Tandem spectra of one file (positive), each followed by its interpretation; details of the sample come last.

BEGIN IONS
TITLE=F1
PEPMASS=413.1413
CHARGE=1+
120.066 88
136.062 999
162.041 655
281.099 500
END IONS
[M+H]+, C15H20N6O8, CC(O)C(NC(=O)Nc1ncnc2c1ncn2C1OC(CO)C(O)C1O)C(=O)O, N6-Threonylcarbamoyladenosine [level 2]. Compound class: Nucleosides, nucleotides, and analogues > Purine nucleosides. CE 27.5.
Annotated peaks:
120.066 C4H10NO3+ (*NC(C(=O)O)C(C)O)
136.062 C5H6N5+ protonated adenine
162.041 C6H4N5O+
281.099 C10H13N6O4+ (*n1cnc2c(NC(=O)NC(C(=O)O)C(C)O)ncnc21)

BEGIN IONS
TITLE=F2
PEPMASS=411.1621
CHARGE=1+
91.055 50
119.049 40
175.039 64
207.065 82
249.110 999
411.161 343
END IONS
Ion C18H28NaO9+, likely [M+Na]+ of C18H28O9; structure open. Confidence 0.93. CE 27.5.
Annotated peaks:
91.055 C7H7+
119.049 C8H7O+
175.039 C10H7O3+
207.065 C11H11O4+
249.110 C12H18NaO4+
411.161 C18H28NaO9+ precursor

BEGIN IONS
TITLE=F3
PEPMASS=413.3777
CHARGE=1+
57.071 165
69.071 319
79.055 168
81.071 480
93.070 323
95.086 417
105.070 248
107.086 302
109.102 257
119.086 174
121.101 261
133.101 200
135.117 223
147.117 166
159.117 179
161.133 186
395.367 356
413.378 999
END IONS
The ion is C29H49O+. Class: Steroids and steroid derivatives. Confidence 1.00. CE 27.5.
Annotated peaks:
57.071 C4H9+
69.071 C5H9+
79.055 C6H7+
81.071 C6H9+
93.070 C7H9+
95.086 C7H11+
105.070 C8H9+
107.086 C8H11+
109.102 C8H13+
119.086 C9H11+
121.101 C9H13+
133.101 C10H13+
135.117 C10H15+
147.117 C11H15+
159.117 C12H15+
161.133 C12H17+
395.367 C29H47+
413.378 C29H49O+ precursor

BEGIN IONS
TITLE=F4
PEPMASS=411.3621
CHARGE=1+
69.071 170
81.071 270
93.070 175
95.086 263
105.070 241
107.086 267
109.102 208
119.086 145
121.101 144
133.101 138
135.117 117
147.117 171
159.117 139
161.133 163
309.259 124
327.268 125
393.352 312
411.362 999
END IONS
The ion is C29H47O+. Confidence 1.00. CE 27.5.
Annotated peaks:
69.071 C5H9+
81.071 C6H9+
93.070 C7H9+
95.086 C7H11+
105.070 C8H9+
107.086 C8H11+
109.102 C8H13+
119.086 C9H11+
121.101 C9H13+
133.101 C10H13+
135.117 C10H15+
147.117 C11H15+
159.117 C12H15+
161.133 C12H17+
309.259 C23H33+
327.268 C23H35O+
393.352 C29H45+
411.362 C29H47O+ precursor

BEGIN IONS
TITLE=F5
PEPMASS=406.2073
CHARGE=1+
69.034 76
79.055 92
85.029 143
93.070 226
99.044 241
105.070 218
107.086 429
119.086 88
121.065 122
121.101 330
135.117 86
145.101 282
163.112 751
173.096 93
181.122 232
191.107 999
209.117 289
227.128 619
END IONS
Ion C18H32NO9+, likely [M+NH4]+ of C18H28O9; structure open. Confidence 0.98. CE 27.5.
Ranked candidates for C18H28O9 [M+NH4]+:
12:4+3O fatty acyl hexoside, O=C(O)CC1CCC(=O)C1CC=CCCOC1OC(CO)C(O)C(O)C1O (0.06)
CC=CC(CC1C(=O)CCC1CC(=O)O)OC1OC(CO)C(O)C(O)C1O (0.05)
other (0.89)
Annotated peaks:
69.034 C4H5O+
79.055 C6H7+
85.029 C4H5O2+
93.070 C7H9+
99.044 C5H7O2+
105.070 C8H9+
107.086 C8H11+
119.086 C9H11+
121.065 C8H9O+
121.101 C9H13+
135.117 C10H15+
145.101 C11H13+
163.112 C11H15O+
173.096 C12H13O+
181.122 C11H17O2+
191.107 C12H15O2+
209.117 C12H17O3+
227.128 C12H19O4+

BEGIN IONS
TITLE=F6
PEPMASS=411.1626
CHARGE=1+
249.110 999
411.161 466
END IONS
Ion C18H28NaO9+, likely [M+Na]+ of C18H28O9; structure open. Confidence 0.97. CE 27.5.
Annotated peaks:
249.110 C12H18NaO4+
411.161 C18H28NaO9+ precursor

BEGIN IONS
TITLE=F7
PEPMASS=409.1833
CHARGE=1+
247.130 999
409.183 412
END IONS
Ion C19H30NaO8+, likely [M+Na]+ of C19H30O8; structure open. Confidence 0.96. CE 27.5.
Annotated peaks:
247.130 C13H20NaO3+
409.183 C19H30NaO8+ precursor

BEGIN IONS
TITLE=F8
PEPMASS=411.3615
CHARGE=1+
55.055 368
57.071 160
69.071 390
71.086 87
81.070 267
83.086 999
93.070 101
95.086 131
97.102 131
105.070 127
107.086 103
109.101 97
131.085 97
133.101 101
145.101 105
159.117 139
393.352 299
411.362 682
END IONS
The ion is C29H47O+. Class: Steroids and steroid derivatives. Confidence 1.00. CE 27.5.
Annotated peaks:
55.055 C4H7+
57.071 C4H9+
69.071 C5H9+
71.086 C5H11+
81.070 C6H9+
83.086 C6H11+
93.070 C7H9+
95.086 C7H11+
97.102 C7H13+
105.070 C8H9+
107.086 C8H11+
109.101 C8H13+
131.085 C10H11+
133.101 C10H13+
145.101 C11H13+
159.117 C12H15+
393.352 C29H45+
411.362 C29H47O+ precursor

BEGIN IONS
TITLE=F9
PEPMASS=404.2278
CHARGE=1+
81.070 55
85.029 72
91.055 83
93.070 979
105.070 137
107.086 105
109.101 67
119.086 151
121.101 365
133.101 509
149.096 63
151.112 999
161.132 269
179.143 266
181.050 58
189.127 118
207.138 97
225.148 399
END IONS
Ion C19H34NO8+, likely [M+NH4]+ of C19H30O8; structure open. Class: Prenol lipids. Confidence 0.99. CE 27.5.
Annotated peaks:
81.070 C6H9+
85.029 C4H5O2+
91.055 C7H7+
93.070 C7H9+
105.070 C8H9+
107.086 C8H11+
109.101 C8H13+
119.086 C9H11+
121.101 C9H13+
133.101 C10H13+
149.096 C10H13O+
151.112 C10H15O+
161.132 C12H17+
179.143 C12H19O+
181.050 C9H9O4+
189.127 C13H17O+
207.138 C13H19O2+
225.148 C13H21O3+

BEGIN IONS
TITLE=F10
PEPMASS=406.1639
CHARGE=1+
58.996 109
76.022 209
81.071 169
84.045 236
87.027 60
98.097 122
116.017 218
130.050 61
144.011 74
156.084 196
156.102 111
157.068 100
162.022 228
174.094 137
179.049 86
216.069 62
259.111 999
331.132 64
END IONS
Ion C16H28N3O7S+, likely [M+H]+ of C16H27N3O7S; structure open. Class: Carboxylic acids and derivatives. Confidence 0.93. CE 27.5.
Ranked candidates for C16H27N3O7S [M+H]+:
CCCC(CC=O)SCC(NC(=O)CCC(N)C(=O)O)C(=O)NCC(=O)O (0.30)
other (0.70)
Annotated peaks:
58.996 C2H3S+
76.022 C2H6NS+
81.071 C6H9+
84.045 C4H6NO+
87.027 C4H7S+
98.097 C6H12N+
116.017 C4H6NOS+
130.050 C5H8NO3+
144.011 C5H6NO2S+
156.084 C8H14NS+
156.102 C8H14NO2+
157.068 C8H13OS+
162.022 C5H8NO3S+
174.094 C8H16NOS+
216.069 C9H14NO3S+
259.111 C11H19N2O3S+
331.132 C14H23N2O5S+

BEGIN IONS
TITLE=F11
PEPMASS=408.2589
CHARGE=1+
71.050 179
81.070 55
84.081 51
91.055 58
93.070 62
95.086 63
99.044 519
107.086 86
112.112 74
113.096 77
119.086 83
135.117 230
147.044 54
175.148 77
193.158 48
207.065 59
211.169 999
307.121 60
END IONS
Ion C19H38NO8+, likely [M+NH4]+ of C19H34O8; structure open. Confidence 0.95. CE 27.5.
Annotated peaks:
71.050 C4H7O+
81.070 C6H9+
91.055 C7H7+
93.070 C7H9+
95.086 C7H11+
99.044 C5H7O2+
107.086 C8H11+
113.096 C7H13O+
119.086 C9H11+
135.117 C10H15+
147.044 C9H7O2+
175.148 C13H19+
193.158 C13H21O+
207.065 C11H11O4+
211.169 C13H23O2+

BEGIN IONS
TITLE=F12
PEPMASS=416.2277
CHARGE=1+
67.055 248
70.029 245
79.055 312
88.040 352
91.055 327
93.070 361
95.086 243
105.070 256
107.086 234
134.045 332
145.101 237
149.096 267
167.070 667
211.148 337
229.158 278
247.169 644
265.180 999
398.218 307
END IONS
Ion formula probably C20H34NO8+. Confidence 0.80. CE 27.5.
Annotated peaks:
67.055 C5H7+
70.029 C3H4NO+
79.055 C6H7+
88.040 C3H6NO2+
91.055 C7H7+
93.070 C7H9+
95.086 C7H11+
105.070 C8H9+
107.086 C8H11+
134.045 C4H8NO4+
145.101 C11H13+
149.096 C10H13O+
167.070 C9H11O3+
211.148 C16H19+
247.169 C16H23O2+
265.180 C16H25O3+
398.218 C20H32NO7+

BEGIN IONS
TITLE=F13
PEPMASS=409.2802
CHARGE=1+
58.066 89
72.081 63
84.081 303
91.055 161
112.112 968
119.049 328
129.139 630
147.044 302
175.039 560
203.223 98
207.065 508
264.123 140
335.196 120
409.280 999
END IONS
Ion C21H37N4O4+, likely [M+H]+ of C21H36N4O4; structure open. Class: Cinnamic acids and derivatives. Confidence 1.00. CE 27.5.
Ranked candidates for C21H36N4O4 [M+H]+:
Sinapoylspermine, COc1cc(C=CC(=O)N(CCCN)CCCCNCCCN)cc(OC)c1O (0.27)
COc1cc(C=CC(=O)NCCCNCCCCNCCCN)cc(OC)c1O (in silico) (0.04)
COc1cc(C=CC(=O)NCCCCNCCCNCCCN)cc(OC)c1O (in silico) (0.04)
other (0.65)
Annotated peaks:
58.066 C3H8N+
72.081 C4H10N+
84.081 C5H10N+
91.055 C7H7+
112.112 C7H14N+
119.049 C8H7O+
129.139 C7H17N2+
147.044 C9H7O2+
175.039 C10H7O3+
203.223 C10H27N4+
207.065 C11H11O4+
264.123 C14H18NO4+
335.196 C18H27N2O4+
409.280 C21H37N4O4+ precursor

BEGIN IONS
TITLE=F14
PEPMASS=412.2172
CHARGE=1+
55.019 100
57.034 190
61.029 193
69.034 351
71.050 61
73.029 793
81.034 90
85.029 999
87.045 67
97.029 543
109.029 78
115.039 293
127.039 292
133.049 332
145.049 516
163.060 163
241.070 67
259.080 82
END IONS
3-Hexenylvicianoside, CCC=CCCOC1OC(COC2OCC(O)C(O)C2O)C(O)C(O)C1O or a close isomer (C17H30O10, [M+NH4]+). Class: Fatty Acyls. Confidence 0.95. CE 27.5.
Ranked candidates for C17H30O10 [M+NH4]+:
3-Hexenylvicianoside, CCC=CCCOC1OC(COC2OCC(O)C(O)C2O)C(O)C(O)C1O (0.21)
other (0.79)
Annotated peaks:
55.019 C3H3O+
57.034 C3H5O+
61.029 C2H5O2+
69.034 C4H5O+
71.050 C4H7O+
73.029 C3H5O2+
81.034 C5H5O+
85.029 C4H5O2+
87.045 C4H7O2+
97.029 C5H5O2+
109.029 C6H5O2+
115.039 C5H7O3+
127.039 C6H7O3+
133.049 C5H9O4+
145.049 C6H9O4+
163.060 C6H11O5+

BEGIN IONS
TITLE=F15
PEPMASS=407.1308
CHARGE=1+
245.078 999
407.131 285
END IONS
Ion C18H24NaO9+, likely [M+Na]+ of C18H24O9; structure open. Confidence 0.99. CE 27.5.
Ranked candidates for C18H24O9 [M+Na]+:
CCCCOC(=O)c1ccccc1C(=O)OC1OC(CO)C(O)C(O)C1O (in silico) (0.17)
CCCCC1(O)OC(=O)c2cccc(OC3OC(CO)C(O)C(O)C3O)c21 (0.06)
other (0.77)
Annotated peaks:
245.078 C12H14NaO4+
407.131 C18H24NaO9+ precursor

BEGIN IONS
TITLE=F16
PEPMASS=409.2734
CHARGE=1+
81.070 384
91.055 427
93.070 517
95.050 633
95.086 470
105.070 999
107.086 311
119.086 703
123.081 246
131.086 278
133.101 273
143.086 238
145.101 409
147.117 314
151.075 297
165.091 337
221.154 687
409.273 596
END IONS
The ion is C27H37O3+. Class: Prenol lipids. Confidence 0.99. CE 27.5.
Annotated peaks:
81.070 C6H9+
91.055 C7H7+
93.070 C7H9+
95.050 C6H7O+
95.086 C7H11+
105.070 C8H9+
107.086 C8H11+
119.086 C9H11+
123.081 C8H11O+
131.086 C10H11+
133.101 C10H13+
143.086 C11H11+
145.101 C11H13+
147.117 C11H15+
151.075 C9H11O2+
165.091 C10H13O2+
221.154 C14H21O2+
409.273 C27H37O3+ precursor

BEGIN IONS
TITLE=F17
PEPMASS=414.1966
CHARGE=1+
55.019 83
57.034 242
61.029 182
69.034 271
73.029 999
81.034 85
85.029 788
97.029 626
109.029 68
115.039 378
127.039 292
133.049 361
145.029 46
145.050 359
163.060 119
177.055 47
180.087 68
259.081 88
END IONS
Ion C16H32NO11+, likely [M+NH4]+ of C16H28O11; structure open. Class: Fatty Acyls. Confidence 0.99. CE 27.5.
Ranked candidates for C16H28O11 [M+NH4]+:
CC(C)CC(=O)OC1OC(COC2OCC(O)C(O)C2O)C(O)C(O)C1O (in silico) (0.13)
CCC(C)C(=O)OC1OC(COC2OCC(O)C(O)C2O)C(O)C(O)C1O (0.06)
other (0.81)
Annotated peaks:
55.019 C3H3O+
57.034 C3H5O+
61.029 C2H5O2+
69.034 C4H5O+
73.029 C3H5O2+
81.034 C5H5O+
85.029 C4H5O2+
97.029 C5H5O2+
109.029 C6H5O2+
115.039 C5H7O3+
127.039 C6H7O3+
133.049 C5H9O4+
145.029 C9H5O2+
145.050 C6H9O4+
163.060 C6H11O5+
177.055 C10H9O3+
180.087 C6H14NO5+

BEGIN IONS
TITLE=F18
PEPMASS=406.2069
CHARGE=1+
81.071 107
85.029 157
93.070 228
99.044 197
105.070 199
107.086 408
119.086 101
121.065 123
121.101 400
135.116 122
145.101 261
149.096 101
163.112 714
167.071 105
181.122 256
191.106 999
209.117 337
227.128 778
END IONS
The ion is C18H32NO9+. Confidence 1.00. CE 27.5.
Annotated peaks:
81.071 C6H9+
85.029 C4H5O2+
93.070 C7H9+
99.044 C5H7O2+
105.070 C8H9+
107.086 C8H11+
119.086 C9H11+
121.065 C8H9O+
121.101 C9H13+
135.116 C10H15+
145.101 C11H13+
149.096 C10H13O+
163.112 C11H15O+
167.071 C9H11O3+
181.122 C11H17O2+
191.106 C12H15O2+
209.117 C12H17O3+
227.128 C12H19O4+

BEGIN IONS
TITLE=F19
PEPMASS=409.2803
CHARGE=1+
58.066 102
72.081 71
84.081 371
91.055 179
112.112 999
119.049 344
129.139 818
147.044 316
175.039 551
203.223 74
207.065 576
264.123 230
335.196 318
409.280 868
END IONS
Ion C21H37N4O4+, likely [M+H]+ of C21H36N4O4; structure open. Class: Cinnamic acids and derivatives. Confidence 1.00. CE 27.5.
Ranked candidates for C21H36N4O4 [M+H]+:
Sinapoylspermine, COc1cc(C=CC(=O)N(CCCN)CCCCNCCCN)cc(OC)c1O (0.27)
COc1cc(C=CC(=O)NCCCNCCCCNCCCN)cc(OC)c1O (in silico) (0.04)
COc1cc(C=CC(=O)NCCCCNCCCNCCCN)cc(OC)c1O (in silico) (0.04)
other (0.65)
Annotated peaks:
58.066 C3H8N+
72.081 C4H10N+
84.081 C5H10N+
91.055 C7H7+
112.112 C7H14N+
119.049 C8H7O+
129.139 C7H17N2+
147.044 C9H7O2+
175.039 C10H7O3+
203.223 C10H27N4+
207.065 C11H11O4+
264.123 C14H18NO4+
335.196 C18H27N2O4+
409.280 C21H37N4O4+ precursor

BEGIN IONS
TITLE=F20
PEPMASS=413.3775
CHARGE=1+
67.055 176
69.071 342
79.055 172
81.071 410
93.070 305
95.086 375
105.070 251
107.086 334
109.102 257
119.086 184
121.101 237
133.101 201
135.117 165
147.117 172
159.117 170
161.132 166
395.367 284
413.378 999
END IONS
The ion is C29H49O+. Class: Steroids and steroid derivatives. Confidence 0.99. CE 27.5.
Ranked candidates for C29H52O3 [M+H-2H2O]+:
CCC(CCC(C)C1CCC2C3CC(O)C4(O)CC(O)CCC4(C)C3CCC12C)C(C)C (0.06)
CCC(CCC(C)C1CCC2C3C(O)CC4(O)CC(O)CCC4(C)C3CCC12C)C(C)C (0.04)
other (0.90)
Annotated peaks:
67.055 C5H7+
69.071 C5H9+
79.055 C6H7+
81.071 C6H9+
93.070 C7H9+
95.086 C7H11+
105.070 C8H9+
107.086 C8H11+
109.102 C8H13+
119.086 C9H11+
121.101 C9H13+
133.101 C10H13+
135.117 C10H15+
147.117 C11H15+
159.117 C12H15+
161.132 C12H17+
395.367 C29H47+
413.378 C29H49O+ precursor
